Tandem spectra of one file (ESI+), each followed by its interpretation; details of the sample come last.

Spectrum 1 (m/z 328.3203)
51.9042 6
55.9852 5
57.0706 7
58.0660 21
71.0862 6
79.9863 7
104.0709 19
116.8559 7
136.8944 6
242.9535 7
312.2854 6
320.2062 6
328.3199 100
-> Composition C20H42NO2+; not identified further. Observed at 48.4 min.
Assigned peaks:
  57.0706: C4H9+
  58.0660: C3H8N+
  71.0862: C5H11+
  104.0709: C4H10NO2+
  328.3199: C20H42NO2+ (precursor)

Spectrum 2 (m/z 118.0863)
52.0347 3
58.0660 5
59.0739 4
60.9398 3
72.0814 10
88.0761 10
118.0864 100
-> Composition C5H12NO2+; not identified further. Observed at 50.5 min.
Assigned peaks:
  58.0660: C3H8N+ (loss of C2H4O2)
  72.0814: C4H10N+ (loss of CH2O2)
  88.0761: C4H10NO+ (loss of CH2O)
  118.0864: C5H12NO2+ (precursor)

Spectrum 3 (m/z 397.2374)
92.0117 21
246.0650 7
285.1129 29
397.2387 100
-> Likely formula C20H38O4S ([M+Na]+, ion C20H38NaO4S+). This ion alone may not settle the call. Observed at 46.3 min.
Assigned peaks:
  285.1129: C12H22NaO4S+
  397.2387: C20H38NaO4S+ (precursor)

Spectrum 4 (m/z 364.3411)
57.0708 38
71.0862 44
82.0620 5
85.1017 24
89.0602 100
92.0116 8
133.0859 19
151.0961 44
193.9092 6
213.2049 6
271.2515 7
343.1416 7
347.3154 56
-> Likely formula C20H42O4 ([M+NH4]+, ion C20H46NO4+). Class: Organooxygen compounds. Observed at 43.7 min.
Assigned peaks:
  57.0708: C4H9+
  71.0862: C5H11+
  85.1017: C6H13+
  151.0961: C6H15O4+
  347.3154: C20H43O4+ (loss of NH3)
Ranked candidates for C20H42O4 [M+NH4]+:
  2-[2-(2-tetradecoxyethoxy)ethoxy]ethanol, CCCCCCCCCCCCCCOCCOCCOCCO (50%)
  something else (50%)

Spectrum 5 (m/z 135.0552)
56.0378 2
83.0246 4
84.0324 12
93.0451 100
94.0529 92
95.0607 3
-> Best ion formula, uncertain: C7H7N2O+. Observed at 54.9 min.
Assigned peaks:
  93.0451: C5H5N2+ (loss of C2H2O)
  94.0529: C5H6N2+•

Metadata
Instrument: Q Exactive
Sample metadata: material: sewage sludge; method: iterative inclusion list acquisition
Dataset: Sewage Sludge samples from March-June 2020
